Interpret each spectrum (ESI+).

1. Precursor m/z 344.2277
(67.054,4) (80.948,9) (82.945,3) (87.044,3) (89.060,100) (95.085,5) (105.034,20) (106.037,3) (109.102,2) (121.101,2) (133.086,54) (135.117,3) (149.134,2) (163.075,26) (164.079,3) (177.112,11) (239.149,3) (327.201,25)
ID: [M+NH4]+ of C14H30O8: heptaethylene glycol, OCCOCCOCCOCCOCCOCCOCCO, or an isomer much like it. Likely class: Organooxygen compounds. Confidence 0.95. Eluted at 4.6 min.
Fragment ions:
- 327.201: C14H31O8+ loss of NH3
- 177.112: C8H17O4+
- 163.075: C10H11O2+
- 133.086: C6H13O3+
- 105.034: C7H5O+
- 95.085: C7H11+
- 89.060: C4H9O2+
Candidates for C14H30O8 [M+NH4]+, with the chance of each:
- heptaethylene glycol, OCCOCCOCCOCCOCCOCCOCCO: 43%
- not listed: 57%

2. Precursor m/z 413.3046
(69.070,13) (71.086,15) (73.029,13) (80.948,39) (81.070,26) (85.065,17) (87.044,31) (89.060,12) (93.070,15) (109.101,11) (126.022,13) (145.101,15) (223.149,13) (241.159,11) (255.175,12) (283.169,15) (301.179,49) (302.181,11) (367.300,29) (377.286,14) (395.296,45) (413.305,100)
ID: The ion is C27H41O3+. Confidence 0.97. Eluted at 4.6 min.
Fragment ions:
- 413.305: C27H41O3+ (precursor)
- 395.296: C27H39O2+ loss of H2O
- 377.286: C27H37O+ loss of 2 H2O
- 367.300: C26H39O+ loss of CH2O2
- 301.179: C19H25O3+
- 283.169: C19H23O2+
- 255.175: C18H23O+
- 241.159: C17H21O+
- 223.149: C17H19+
- 145.101: C11H13+
- 109.101: C8H13+
- 93.070: C7H9+
- 87.044: C4H7O2+
- 85.065: C5H9O+
- 81.070: C6H9+
- 73.029: C3H5O2+
- 71.086: C5H11+
- 69.070: C5H9+
Candidates, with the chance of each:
- 25-deoxyecdysone, CC(C)CCC(O)C(C)C1CCC2(O)C3=CC(=O)C4CC(O)C(O)CC4(C)C3CCC12C as [M+H-2H2O]+: 9%
- CC(C)CCCC(C)C1CCC2(O)C3=CC(=O)C4(O)CC(O)C(O)CC4(C)C3CCC12C as [M+H-2H2O]+: 4%
- CC(C)CC=CC(C)C1CCC2=C3C(=O)C4OC45CC(O)CCC5(C)C3CCC21C as [M+H]+: 3%
- not listed: 84%

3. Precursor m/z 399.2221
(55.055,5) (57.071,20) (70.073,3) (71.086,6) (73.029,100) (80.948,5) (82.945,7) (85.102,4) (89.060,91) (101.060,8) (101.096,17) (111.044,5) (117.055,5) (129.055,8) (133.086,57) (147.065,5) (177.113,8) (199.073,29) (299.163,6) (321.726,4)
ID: Likely formula C17H34O10 ([M+H]+, ion C17H35O10+). Confidence 0.90. Eluted at 4.6 min.
Fragment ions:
- 177.113: C8H17O4+
- 147.065: C6H11O4+
- 133.086: C6H13O3+
- 129.055: C6H9O3+
- 117.055: C5H9O3+
- 111.044: C6H7O2+
- 101.096: C6H13O+
- 101.060: C5H9O2+
- 89.060: C4H9O2+
- 85.102: C6H13+
- 73.029: C3H5O2+
- 71.086: C5H11+
- 57.071: C4H9+
- 55.055: C4H7+
Candidates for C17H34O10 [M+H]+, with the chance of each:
- O=COCCOCCOCCOCCOCCOCCOCCOCCO (in silico): 17%
- O=C(O)CCOCCOCCOCCOCCOCCOCCOCCO: 15%
- not listed: 68%

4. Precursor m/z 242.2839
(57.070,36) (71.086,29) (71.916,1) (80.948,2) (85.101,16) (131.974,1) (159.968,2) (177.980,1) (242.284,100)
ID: The ion is C16H36N+. Likely class: Organonitrogen compounds. Confidence 1.00. Eluted at 4.6 min.
Fragment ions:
- 242.284: C16H36N+ (precursor)
- 85.101: C6H13+
- 71.086: C5H11+
- 57.070: C4H9+

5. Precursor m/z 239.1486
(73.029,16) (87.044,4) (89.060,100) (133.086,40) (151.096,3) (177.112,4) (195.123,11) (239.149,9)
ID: The ion is C10H23O6+. Likely class: Organooxygen compounds. May be an in-source fragment. Confidence 1.00. Eluted at 4.6 min.
Fragment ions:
- 239.149: C10H23O6+ (precursor)
- 195.123: C8H19O5+ loss of C2H4O
- 177.112: C8H17O4+ loss of C2H6O2
- 133.086: C6H13O3+
- 89.060: C4H9O2+
- 87.044: C4H7O2+
- 73.029: C3H5O2+

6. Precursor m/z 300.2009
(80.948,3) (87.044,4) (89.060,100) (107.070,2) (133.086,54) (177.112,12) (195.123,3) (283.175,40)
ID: C12H26O7, seen as [M+NH4]+; assigned to Hexaethylene glycol, OCCOCCOCCOCCOCCOCCO. Likely class: Organooxygen compounds. Confidence 0.95. Eluted at 4.7 min.
Fragment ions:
- 283.175: C12H27O7+ loss of NH3
- 133.086: C6H13O3+ (piece *CCOCCOCCO)
- 89.060: C4H9O2+ (piece *CCOCCO)
Candidates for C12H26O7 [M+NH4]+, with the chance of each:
- Hexaethylene glycol, OCCOCCOCCOCCOCCOCCO: 95%
- not listed: 5%

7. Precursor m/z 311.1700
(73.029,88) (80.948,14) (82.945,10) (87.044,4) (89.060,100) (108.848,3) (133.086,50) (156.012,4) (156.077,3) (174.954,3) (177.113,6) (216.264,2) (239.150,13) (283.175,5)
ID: Likely formula C13H26O8 ([M+H]+, ion C13H27O8+). Likely class: Carboxylic acids and derivatives. Confidence 0.98. Eluted at 4.8 min.
Fragment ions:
- 283.175: C12H27O7+ loss of CO
- 239.150: C10H23O6+ loss of C3H4O2
- 177.113: C8H17O4+
- 133.086: C6H13O3+
- 89.060: C4H9O2+
- 87.044: C4H7O2+
- 73.029: C3H5O2+
Candidates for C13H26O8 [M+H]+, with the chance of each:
- O=COCCOCCOCCOCCOCCOCCO: 58%
- O=C(O)CCOCCOCCOCCOCCOCCO: 3%
- not listed: 39%

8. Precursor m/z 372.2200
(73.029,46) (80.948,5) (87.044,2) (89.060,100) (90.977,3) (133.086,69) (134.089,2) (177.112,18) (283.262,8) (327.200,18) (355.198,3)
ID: Likely formula C15H30O9 ([M+NH4]+, ion C15H34NO9+). Likely class: Carboxylic acids and derivatives. Confidence 0.99. Eluted at 4.8 min.
Fragment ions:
- 327.200: C14H31O8+ loss of CH3NO
- 177.112: C8H17O4+
- 133.086: C6H13O3+
- 89.060: C4H9O2+
- 73.029: C3H5O2+
Candidates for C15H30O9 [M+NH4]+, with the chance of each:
- O=COCCOCCOCCOCCOCCOCCOCCO (in silico): 22%
- O=C(O)CCOCCOCCOCCOCCOCCOCCO: 5%
- not listed: 73%

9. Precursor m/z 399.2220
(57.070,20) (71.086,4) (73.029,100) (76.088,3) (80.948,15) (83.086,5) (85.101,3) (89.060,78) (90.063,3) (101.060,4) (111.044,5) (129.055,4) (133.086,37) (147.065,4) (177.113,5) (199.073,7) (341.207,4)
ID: Likely formula C17H34O10 ([M+H]+, ion C17H35O10+). Confidence 0.91. Eluted at 4.8 min.
Fragment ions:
- 177.113: C8H17O4+
- 147.065: C6H11O4+
- 133.086: C6H13O3+
- 129.055: C6H9O3+
- 111.044: C6H7O2+
- 101.060: C5H9O2+
- 89.060: C4H9O2+
- 83.086: C6H11+
- 73.029: C3H5O2+
- 57.070: C4H9+
Candidates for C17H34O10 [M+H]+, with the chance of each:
- O=COCCOCCOCCOCCOCCOCCOCCOCCO (in silico): 17%
- O=C(O)CCOCCOCCOCCOCCOCCOCCOCCO: 15%
- not listed: 68%

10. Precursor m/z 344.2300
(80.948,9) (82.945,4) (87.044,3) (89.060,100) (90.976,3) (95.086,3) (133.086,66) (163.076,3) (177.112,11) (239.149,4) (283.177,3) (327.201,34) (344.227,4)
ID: C14H30O8, seen as [M+NH4]+; assigned to heptaethylene glycol, OCCOCCOCCOCCOCCOCCOCCO. Likely class: Organooxygen compounds. Confidence 0.95. Eluted at 4.8 min.
Fragment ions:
- 344.227: C14H34NO8+ (precursor)
- 327.201: C14H31O8+ loss of NH3
- 177.112: C8H17O4+ (piece *CCOCCOCCOCCO)
- 133.086: C6H13O3+ (piece *CCOCCOCCO)
- 89.060: C4H9O2+ (piece *CCOCCO)
Candidates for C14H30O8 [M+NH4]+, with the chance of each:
- heptaethylene glycol, OCCOCCOCCOCCOCCOCCOCCO: 95%
- not listed: 5%

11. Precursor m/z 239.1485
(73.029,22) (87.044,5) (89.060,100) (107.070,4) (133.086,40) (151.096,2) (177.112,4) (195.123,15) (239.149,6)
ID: The ion is C10H23O6+. Likely class: Organooxygen compounds. May be an in-source fragment. Confidence 1.00. Eluted at 4.8 min.
Fragment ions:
- 239.149: C10H23O6+ (precursor)
- 195.123: C8H19O5+ loss of C2H4O
- 177.112: C8H17O4+ loss of C2H6O2
- 133.086: C6H13O3+
- 89.060: C4H9O2+
- 87.044: C4H7O2+
- 73.029: C3H5O2+

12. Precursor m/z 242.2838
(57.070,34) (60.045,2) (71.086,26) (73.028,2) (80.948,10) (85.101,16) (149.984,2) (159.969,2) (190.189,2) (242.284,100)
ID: The ion is C16H36N+. Likely class: Organonitrogen compounds. Confidence 1.00. Eluted at 4.8 min.
Fragment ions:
- 242.284: C16H36N+ (precursor)
- 85.101: C6H13+
- 71.086: C5H11+
- 57.070: C4H9+

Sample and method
Source given for the study: environmental samples
Mass spectrometer: Q Exactive
Preparation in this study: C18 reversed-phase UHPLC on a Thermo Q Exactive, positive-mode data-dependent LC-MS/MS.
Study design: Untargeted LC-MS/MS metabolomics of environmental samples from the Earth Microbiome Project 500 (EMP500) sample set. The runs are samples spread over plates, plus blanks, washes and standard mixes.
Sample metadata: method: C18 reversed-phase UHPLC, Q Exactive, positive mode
Title: EMP 500 Metabolomics
Keywords: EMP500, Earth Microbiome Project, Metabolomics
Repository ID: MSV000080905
